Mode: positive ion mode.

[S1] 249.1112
++++ (>70%):
249.111 [C14H17O4+ (precursor)]
++ (10-30%):
131.085 [C10H11+] / 159.080 [C11H11O+] / 161.095 [C11H13O+] / 187.074 [C12H11O2+] / 189.090 [C12H13O2+] / 204.077 [C12H12O3+•] / 207.064 [C11H11O4+] / 231.101 [C14H15O3+]
+ (<10%):
129.069 [C10H9+] / 143.085 [C11H11+] / 157.064 [C11H9O+] / 171.080 [C12H11O+] / 199.074 / 214.086 / 216.077 [C13H12O3+•] / 221.116 [C13H17O3+] / 232.095
Assignment: Composition C14H17O4+; not identified further. Confidence 1.00. tR 7.7 min.

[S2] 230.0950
++++ (>70%):
127.032 [C5H7N2S+] / 186.105 [C8H16N3S+]
+++ (30-70%):
60.081 [C3H10N+]
++ (10-30%):
230.095 [C9H16N3O2S+ (precursor)]
+ (<10%):
108.044 [C6H6NO+] / 131.086 / 161.059 / 187.108
Assignment: Composition C9H16N3O2S+; not identified further. Confidence 1.00. tR 7.7 min.

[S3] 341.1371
++++ (>70%):
137.059 [C8H9O2+]
+++ (30-70%):
120.081 / 187.075 [C12H11O2+] / 189.090 [C12H13O2+] / 217.086 [C13H13O3+] / 291.100 [C19H15O3+]
++ (10-30%):
230.081 / 231.082 / 258.075 / 263.108 / 279.101 [C18H15O3+] / 296.104 [C18H16O4+•] / 311.127 [C19H19O4+] / 323.126
+ (<10%):
166.086 / 175.075 [C11H11O2+] / 259.076 [C18H11O2+] / 265.085 [C17H13O3+]
Assignment: Precursor ion composition C20H21O5+; no structure assigned. tR 7.7 min.

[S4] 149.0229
++++ (>70%):
149.023 [C8H5O3+ (precursor)]
++ (10-30%):
73.065 / 121.028 [C7H5O2+]
+ (<10%):
59.050 / 65.039 [C5H5+] / 84.045 / 84.960 / 87.044 / 93.034 [C6H5O+] / 105.033 [C7H5O+] / 111.044 / 130.966 / 131.049 / 132.003
Assignment: Composition C8H5O3+; not identified further. May be an in-source fragment. Confidence 1.00. tR 5.9 min.

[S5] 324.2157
++++ (>70%):
149.023 [C8H5O3+]
+++ (30-70%):
110.071 / 156.076
+ (<10%):
51.911 / 57.070 [C4H9+] / 69.034 [C4H5O+] / 85.029 [C4H5O2+] / 97.029 [C5H5O2+] / 123.155 / 145.184 / 157.150 / 179.851 / 181.127 / 218.125 / 251.149 / 293.294
Assignment: Composition C18H30NO4+; not identified further. Confidence 0.92. tR 5.1 min.
Ranked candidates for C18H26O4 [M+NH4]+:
- 30% Dipentyl phthalate, CCCCCOC(=O)c1ccccc1C(=O)OCCCCC
- 7% Decyl hydrogen phthalate, CCCCCCCCCCOC(=O)c1ccccc1C(=O)O
- 5% Monoisodecyl phthalate, CC(C)CCCCCCCOC(=O)c1ccccc1C(=O)O
- 3% 4-decoxycarbonylbenzoic acid, CCCCCCCCCCOC(=O)c1ccc(C(=O)O)cc1 (in silico)
- 55% something else

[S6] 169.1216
++++ (>70%):
69.034 [C4H5O+] / 99.044 [C5H7O2+] / 107.086 [C8H11+]
+++ (30-70%):
57.034 [C3H5O+] / 81.070 [C6H9+] / 93.070 [C7H9+] / 109.065 [C7H9O+] / 109.101 [C8H13+] / 117.054 / 123.117 [C9H15+] / 133.101 [C10H13+] / 135.065
++ (10-30%):
71.050 [C4H7O+] / 95.086 [C7H11+] / 123.081 [C8H11O+] / 151.111 [C10H15O+] / 153.076 / 169.122 [C10H17O2+ (precursor)]
Assignment: Composition C10H17O2+; not identified further. Confidence 1.00. tR 5.0 min.

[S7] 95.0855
++++ (>70%):
67.055 [C5H7+] / 95.086 [C7H11+ (precursor)]
+ (<10%):
56.965 / 57.894 / 62.990 / 65.039 [C5H5+] / 68.050
Assignment: Composition C7H11+; not identified further. Confidence 0.90. tR 5.7 min.

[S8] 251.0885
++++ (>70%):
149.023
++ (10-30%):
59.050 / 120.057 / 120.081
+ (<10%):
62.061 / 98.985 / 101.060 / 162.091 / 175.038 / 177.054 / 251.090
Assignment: No annotation. tR 7.1 min.

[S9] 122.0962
++++ (>70%):
122.096 [C8H12N+ (precursor)]
++ (10-30%):
79.055 [C6H7+] / 81.070 [C6H9+]
+ (<10%):
56.965 / 67.055 [C5H7+] / 70.013 / 79.018 / 86.993 / 88.023 / 93.057 [C6H7N+•] / 94.065 [C6H8N+] / 95.049 / 95.086 [C7H11+] / 104.009 / 105.004 / 105.033 / 107.073 [C7H9N+•] / 112.051
Assignment: Composition C8H12N+; not identified further. Confidence 0.93. tR 6.6 min.

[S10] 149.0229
++++ (>70%):
149.023 [C8H5O3+ (precursor)]
++ (10-30%):
73.065 / 121.028 [C7H5O2+]
+ (<10%):
59.050 / 65.039 [C5H5+] / 84.045 / 87.044 / 89.940 / 93.034 [C6H5O+] / 105.033 [C7H5O+] / 111.044 / 122.019 / 130.966 / 132.003
Assignment: Composition C8H5O3+; not identified further. Confidence 1.00. tR 6.4 min.

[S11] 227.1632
++++ (>70%):
109.101 [C8H13+]
+++ (30-70%):
114.091 / 123.080 [C8H11O+] / 145.101 [C11H13+] / 151.111 [C10H15O+] / 167.070
++ (10-30%):
93.070 [C7H9+] / 95.086 [C7H11+] / 99.081 [C6H11O+] / 107.085 [C8H11+] / 121.101 [C9H13+] / 133.101 [C10H13+] / 153.090 [C9H13O2+] / 164.022 / 173.132 [C13H17+] / 191.106 / 209.117 / 209.151
Assignment: Likely formula C13H22O3 ([M+H]+, ion C13H23O3+). Confidence 0.92. tR 7.6 min.

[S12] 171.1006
++++ (>70%):
111.080 [C7H11O+]
+++ (30-70%):
69.034 [C4H5O+] / 69.070 [C5H9+] / 99.044 [C5H7O2+] / 107.085 [C8H11+] / 125.096 [C8H13O+] / 153.090 [C9H13O2+] / 171.100 [C9H15O3+ (precursor)]
++ (10-30%):
57.034 [C3H5O+] / 71.049 [C4H7O+] / 83.086 [C6H11+] / 93.070 [C7H9+] / 95.086 [C7H11+] / 97.065 [C6H9O+] / 109.101 [C8H13+] / 135.065 / 135.116 / 153.127
Assignment: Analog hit: 6-[(2Z)-pent-2-en-1-yl]oxan-2-one | CCC=CCC1CCCC(=O)O1 | [M+H]+ | delta +1.9793 | +O -CH2. Likely C9H14O3, observed as [M+H]+. The link is tentative. tR 6.1 min.

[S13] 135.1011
++++ (>70%):
73.065 [C4H9O+]
+++ (30-70%):
69.034 [C4H5O+]
++ (10-30%):
57.034 [C3H5O+] / 89.060 [C4H9O2+]
+ (<10%):
59.050 [C3H7O+] / 71.050 / 73.029 [C3H5O2+] / 74.069 / 95.049 / 99.044 / 107.049 / 117.055
Assignment: Composition C6H15O3+; not identified further. Confidence 1.00. tR 5.0 min.

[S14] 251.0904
++++ (>70%):
191.033 [C10H7O4+]
+++ (30-70%):
149.023 [C8H5O3+] / 177.054 [C10H9O3+] / 207.065 [C11H11O4+] / 233.080 [C13H13O4+] / 251.090 [C13H15O5+ (precursor)]
++ (10-30%):
59.050 [C3H7O+] / 171.080 [C12H11O+] / 177.091 [C11H13O2+] / 187.075 [C12H11O2+] / 205.085 [C12H13O3+] / 215.070 [C13H11O3+] / 232.096
+ (<10%):
101.060 [C5H9O2+] / 120.057 / 192.038 / 205.049 / 214.087
Assignment: Likely formula C13H14O5 ([M+H]+, ion C13H15O5+). Confidence 0.95. tR 7.7 min.
Ranked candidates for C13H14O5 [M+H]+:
- 7% Cc1c(O)cc2cc(CC(C)O)oc(=O)c2c1O
- 6% COc1cc(O)c2c(=O)oc(CC(C)O)cc2c1
- 87% something else

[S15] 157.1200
++++ (>70%):
69.070 [C5H9+] / 111.968
+++ (30-70%):
68.998 / 81.070 [C6H9+] / 93.070 [C7H9+] / 97.065 [C6H9O+] / 97.101 [C7H13+] / 106.992 / 111.008 / 111.081 [C7H11O+] / 121.101 [C9H13+] / 139.002 / 139.075 / 139.112 [C9H15O+]
++ (10-30%):
78.997 / 95.086 [C7H11+] / 102.092 / 111.117 [C8H15+]
Assignment: Composition C9H17O2+; not identified further. Confidence 0.92. tR 5.1 min.

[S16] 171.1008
++++ (>70%):
111.080 [C7H11O+]
+++ (30-70%):
69.070 [C5H9+] / 107.086 [C8H11+] / 153.090 [C9H13O2+] / 171.100 [C9H15O3+ (precursor)]
++ (10-30%):
55.055 [C4H7+] / 69.034 [C4H5O+] / 81.070 [C6H9+] / 83.086 [C6H11+] / 89.071 / 93.070 [C7H9+] / 95.086 [C7H11+] / 97.065 [C6H9O+] / 99.044 [C5H7O2+] / 109.101 [C8H13+] / 125.096 [C8H13O+] / 135.116 / 153.127
Assignment: Level 3: related to the [M+H]+ ion of 6-[(2Z)-pent-2-en-1-yl]oxan-2-one, CCC=CCC1CCCC(=O)O1, with +O -CH2 (+1.9793 Da). That gives C9H14O3 ([M+H]+). The formula is firmer than the structure. tR 6.5 min.

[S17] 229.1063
++++ (>70%):
169.085 [C9H13O3+]
+++ (30-70%):
155.070 [C8H11O3+]
++ (10-30%):
109.065 [C7H9O+] / 137.059 [C8H9O2+] / 139.076 [C8H11O2+] / 151.075 [C9H11O2+]
+ (<10%):
81.070 [C6H9+] / 95.086 [C7H11+] / 108.045 / 114.091 / 121.065 / 123.080 [C8H11O+] / 127.032 / 133.065 / 149.060 [C9H9O2+] / 167.070 [C9H11O3+] / 170.089
Assignment: Likely formula C11H16O5 ([M+H]+, ion C11H17O5+). Confidence 0.93. tR 7.3 min.

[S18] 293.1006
++++ (>70%):
233.080 [C13H13O4+]
+++ (30-70%):
207.065 [C11H11O4+]
++ (10-30%):
157.049 [C7H9O4+] / 177.054 [C10H9O3+] / 235.059 [C12H11O5+] / 249.075 [C13H13O5+] / 275.090 [C15H15O5+]
+ (<10%):
181.049 [C9H9O4+] / 191.033 [C10H7O4+] / 205.085 / 209.044 [C10H9O5+] / 218.080 / 234.083 / 248.091 / 257.080 [C15H13O4+] / 276.121 / 293.101 [C15H17O6+ (precursor)]
Assignment: Likely formula C15H16O6 ([M+H]+, ion C15H17O6+). Confidence 0.94. tR 7.7 min.

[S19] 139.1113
++++ (>70%):
56.965 / 83.049 [C5H7O+] / 139.111 [C9H15O+ (precursor)]
+++ (30-70%):
69.070 [C5H9+] / 93.070 [C7H9+] / 95.086 [C7H11+] / 97.065 [C6H9O+] / 121.101 [C9H13+]
++ (10-30%):
68.998 / 79.055 [C6H7+] / 81.070 [C6H9+] / 84.960 / 121.028
+ (<10%):
69.034 [C4H5O+] / 95.049 [C6H7O+] / 98.961 / 98.984 / 116.972
Assignment: Composition C9H15O+; not identified further. May be an in-source fragment. Confidence 1.00. tR 7.5 min.

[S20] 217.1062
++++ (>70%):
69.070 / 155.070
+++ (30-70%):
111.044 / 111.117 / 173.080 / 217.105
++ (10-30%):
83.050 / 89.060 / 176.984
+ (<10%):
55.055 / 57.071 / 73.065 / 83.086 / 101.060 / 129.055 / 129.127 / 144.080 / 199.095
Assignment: Unknown. tR 5.4 min.

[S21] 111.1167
++++ (>70%):
69.070 [C5H9+]
++ (10-30%):
55.018 / 55.055 [C4H7+] / 56.965 / 83.049 / 91.054 / 93.070 / 95.049
+ (<10%):
67.055 [C5H7+] / 68.050 / 69.034 / 70.013 / 79.018 / 83.061 / 83.086 [C6H11+] / 109.099
Assignment: Composition C8H15+; not identified further. Confidence 1.00. tR 6.1 min.

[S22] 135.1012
++++ (>70%):
73.065 [C4H9O+]
+++ (30-70%):
69.034 [C4H5O+]
++ (10-30%):
57.034 [C3H5O+] / 89.060 [C4H9O2+] / 107.049
+ (<10%):
59.050 / 73.029 [C3H5O2+] / 95.049 / 99.044
Assignment: Composition C6H15O3+; not identified further. Confidence 1.00. tR 5.5 min.

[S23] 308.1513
++++ (>70%):
85.065 [C5H9O+] / 133.101 [C10H13+] / 151.111 [C10H15O+] / 169.122 [C10H17O2+]
+++ (30-70%):
71.050 [C4H7O+]
++ (10-30%):
67.055 [C5H7+] / 109.101 [C8H13+]
+ (<10%):
70.066 [C4H8N+] / 84.081 [C5H10N+] / 86.097 [C5H12N+] / 91.054 [C7H7+] / 107.086 [C8H11+] / 112.051 / 122.027 [C3H8NO2S+] / 134.104 / 170.126 / 290.888 / 291.126 [C13H23O5S+]
Assignment: Composition C13H26NO5S+; not identified further. Confidence 0.98. tR 7.2 min.

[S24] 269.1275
++++ (>70%):
251.117 [C16H15N2O+]
+++ (30-70%):
269.127 [C16H17N2O2+ (precursor)]
++ (10-30%):
130.065 [C9H8N+] / 149.023 / 196.099 [C13H12N2+•] / 223.122 [C15H15N2+] / 236.094 [C15H12N2O+•] / 238.086 [C15H12NO2+]
+ (<10%):
136.062 / 140.070 / 170.084 / 177.091 / 183.091 [C12H11N2+] / 194.097 [C14H12N+] / 195.102 / 210.092 [C14H12NO+] / 252.121
Assignment: Likely formula C16H16N2O2 ([M+H]+, ion C16H17N2O2+). Confidence 0.85. tR 6.7 min.
Ranked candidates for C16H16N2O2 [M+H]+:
- 48% Rugulovasine B, CNC1Cc2c[nH]c3cccc(c23)C12C=C(C)C(=O)O2
- 17% CC1=CC2(O)c3cccc4[nH]cc(c34)CC2N(C)C1=O
- 35% something else

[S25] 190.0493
++++ (>70%):
149.023 [C8H5O3+]
+++ (30-70%):
190.049 [C10H8NO3+ (precursor)]
++ (10-30%):
162.055 [C9H8NO2+]
+ (<10%):
59.050 / 84.960
Assignment: Composition C10H8NO3+; not identified further. Confidence 0.99. tR 7.4 min.

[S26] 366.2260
++++ (>70%):
72.081 [C4H10N+] / 118.086 [C5H12NO2+]
+++ (30-70%):
131.085 [C10H11+] / 133.028 [C8H5O2+] / 231.137 [C15H19O2+]
++ (10-30%):
84.081 [C5H10N+] / 116.070 [C5H10NO2+] / 145.101 [C11H13+] / 149.059 [C9H9O2+] / 161.059 [C10H9O2+] / 175.075 [C11H11O2+] / 187.147 / 195.116 [C15H15+] / 213.126 / 249.148 [C15H21O3+] / 320.221 [C19H30NO3+]
+ (<10%):
203.142 [C14H19O+] / 232.139
Assignment: Likely formula C20H31NO5 ([M+H]+, ion C20H32NO5+). Confidence 0.95. tR 7.5 min.

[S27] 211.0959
++++ (>70%):
149.059 [C9H9O2+]
+++ (30-70%):
105.034 [C7H5O+] / 129.018 [C5H5O4+]
++ (10-30%):
59.050 [C3H7O+] / 89.060 [C4H9O2+] / 91.055 [C7H7+] / 95.086 [C7H11+] / 105.070 [C8H9+] / 109.101 [C8H13+] / 123.080 [C8H11O+] / 133.065 [C9H9O+] / 133.101 [C10H13+] / 147.116
+ (<10%):
81.070 [C6H9+] / 99.044 [C5H7O2+] / 133.085 / 193.086 [C11H13O3+] / 195.122
Assignment: Likely formula C11H14O4 ([M+H]+, ion C11H15O4+). Confidence 0.99. tR 7.4 min.

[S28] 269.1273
++++ (>70%):
251.117 [C16H15N2O+]
+++ (30-70%):
223.122 [C15H15N2+] / 236.094 [C15H12N2O+•] / 269.128 [C16H17N2O2+ (precursor)]
++ (10-30%):
136.062 / 149.023 / 196.100 [C13H12N2+•]
+ (<10%):
69.070 [C5H9+] / 98.984 / 130.065 [C9H8N+] / 170.908 / 177.054 / 177.091 [C11H13O2+] / 183.091 [C12H11N2+] / 195.102 / 210.091 [C14H12NO+] / 238.087 / 252.121
Assignment: Likely formula C16H16N2O2 ([M+H]+, ion C16H17N2O2+). Confidence 0.86. tR 5.8 min.
Ranked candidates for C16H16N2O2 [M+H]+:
- 14% Rugulovasine B, CNC1Cc2c[nH]c3cccc(c23)C12C=C(C)C(=O)O2
- 14% CC1=CC2(O)c3cccc4[nH]cc(c34)CC2N(C)C1=O
- 3% CN1CC(C(=O)O)=CC2c3cccc4[nH]cc(c34)CC21
- 69% something else

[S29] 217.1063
++++ (>70%):
69.070 [C5H9+]
+++ (30-70%):
111.044 [C6H7O2+] / 111.117 [C8H15+] / 155.070 [C8H11O3+] / 173.081 [C8H13O4+] / 217.105 [C10H17O5+ (precursor)]
++ (10-30%):
55.055 [C4H7+] / 83.050 [C5H7O+] / 89.060 [C4H9O2+]
+ (<10%):
57.070 [C4H9+] / 71.086 [C5H11+] / 73.065 / 101.060 / 129.070 / 129.127 [C8H17O+] / 156.073 / 158.974 / 176.984
Assignment: Composition C10H17O5+; not identified further. Confidence 0.93. tR 5.2 min.

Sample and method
Listed for the study as a whole: Bacteria, Fungi
Instrument: Q Exactive Plus
Setting: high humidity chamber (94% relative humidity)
Material: building material coupon swab
Study: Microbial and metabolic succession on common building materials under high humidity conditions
Tags: metabolomics, built environment
Repository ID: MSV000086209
